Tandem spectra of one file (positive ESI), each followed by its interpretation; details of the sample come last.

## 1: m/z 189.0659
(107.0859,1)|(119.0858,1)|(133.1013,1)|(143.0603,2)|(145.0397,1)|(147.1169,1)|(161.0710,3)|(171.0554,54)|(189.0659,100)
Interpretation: C10H9N2O2+; most likely C10H8N2O2 as [M+H]+. No structure assigned. Confidence 0.91. Energy setting: 30.
Ranked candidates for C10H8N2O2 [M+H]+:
  0.39 6-(6-oxo-1H-pyridin-2-yl)-1H-pyridin-2-one, O=c1cccc(-c2cccc(=O)[nH]2)[nH]1
  0.09 5-(6-oxo-1H-pyridin-3-yl)-1H-pyridin-2-one, O=c1ccc(-c2ccc(=O)[nH]c2)c[nH]1
  0.05 O=c1[nH]cc2c3c(c[nH]c(=O)c13)CC2
  0.03 Damirone C, O=C1C=C2NCCc3c[nH]c(c32)C1=O
  0.44 none of these
Fragment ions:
  189.0659 precursor
  171.0554 C10H7N2O+ (loss of H2O)
  161.0710 C9H9N2O+ (loss of CO)

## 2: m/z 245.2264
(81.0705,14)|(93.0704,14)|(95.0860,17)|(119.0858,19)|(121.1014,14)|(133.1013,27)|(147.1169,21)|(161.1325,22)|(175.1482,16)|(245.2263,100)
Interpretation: The ion is C18H29+. Confidence 1.00. Energy setting: 30.
Fragment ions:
  245.2263 precursor
  175.1482 C13H19+ (loss of C5H10)
  161.1325 C12H17+ (loss of C6H12)
  147.1169 C11H15+ (loss of C7H14)
  133.1013 C10H13+
  121.1014 C9H13+
  119.0858 C9H11+
  95.0860 C7H11+
  93.0704 C7H9+
  81.0705 C6H9+

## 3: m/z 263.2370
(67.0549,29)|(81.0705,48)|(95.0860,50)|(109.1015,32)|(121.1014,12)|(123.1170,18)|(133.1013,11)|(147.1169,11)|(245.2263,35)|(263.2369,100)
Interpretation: The ion is C18H31O+. Class: Fatty Acyls. Confidence 1.00. Energy setting: 30.
Fragment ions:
  263.2369 precursor
  245.2263 C18H29+ (loss of H2O)
  147.1169 C11H15+
  133.1013 C10H13+
  123.1170 C9H15+
  121.1014 C9H13+
  109.1015 C8H13+
  95.0860 C7H11+
  81.0705 C6H9+
  67.0549 C5H7+

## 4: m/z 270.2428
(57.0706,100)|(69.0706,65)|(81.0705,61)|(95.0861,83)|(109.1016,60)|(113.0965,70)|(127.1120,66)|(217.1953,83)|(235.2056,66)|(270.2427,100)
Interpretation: The ion is C16H32NO2+. Confidence 0.99. Energy setting: 30.
Fragment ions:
  270.2427 precursor
  235.2056 C16H27O+ (loss of H2O + NH3)
  217.1953 C16H25+ (loss of 2 H2O + NH3)
  127.1120 C8H15O+
  113.0965 C7H13O+
  109.1016 C8H13+
  95.0861 C7H11+
  81.0705 C6H9+
  69.0706 C5H9+
  57.0706 C4H9+

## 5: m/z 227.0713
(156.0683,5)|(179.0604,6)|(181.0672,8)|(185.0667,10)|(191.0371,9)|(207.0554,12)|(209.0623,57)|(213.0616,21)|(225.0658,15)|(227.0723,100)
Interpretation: Unknown. Energy setting: 30.

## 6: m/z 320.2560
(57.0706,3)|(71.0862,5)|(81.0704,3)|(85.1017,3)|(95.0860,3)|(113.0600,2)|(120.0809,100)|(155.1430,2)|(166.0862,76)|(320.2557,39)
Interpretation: The ion is C18H35NNaO2+. Another ion of the same compound would help confirm this. Confidence 0.98. Energy setting: 30.
Fragment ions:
  320.2557 precursor
  120.0809 C8H10N+
  71.0862 C5H11+

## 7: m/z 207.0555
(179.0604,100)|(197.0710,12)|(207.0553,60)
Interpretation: Best structure, with high confidence: phenazine-1-carboxylic acid, O=C(O)c1cccc2nc3ccccc3nc12 (C13H8N2O2, [M+H-H2O]+). Confidence 0.96. Energy setting: 30.
Ranked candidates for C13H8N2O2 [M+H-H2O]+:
  0.96 phenazine-1-carboxylic acid, O=C(O)c1cccc2nc3ccccc3nc12
  0.04 none of these
Fragment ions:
  207.0553 precursor
  179.0604 C12H7N2+ (loss of CO)

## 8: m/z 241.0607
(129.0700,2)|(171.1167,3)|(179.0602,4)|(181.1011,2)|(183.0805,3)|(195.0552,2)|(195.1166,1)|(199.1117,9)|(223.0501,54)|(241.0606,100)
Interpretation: C13H9N2O3+; most likely C13H8N2O3 as [M+H]+. No structure assigned. Class: Diazanaphthalenes. Confidence 0.95. Energy setting: 30.
Ranked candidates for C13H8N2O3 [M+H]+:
  0.18 2-Hydroxyphenanzine-1-Carboxylic acid, O=C(O)c1c2[nH]c3ccccc3nc-2ccc1=O
  0.16 6-hydroxyphenazine-1-carboxylic acid, O=C(O)c1cccc2nc3c(O)cccc3nc12
  0.07 1,4-DPCA, O=C(O)c1c[nH]c2c(ccc3cccnc32)c1=O
  0.59 none of these
Fragment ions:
  241.0606 precursor
  223.0501 C13H7N2O2+ (loss of H2O)
  179.0602 C12H7N2+ (loss of CH2O3)
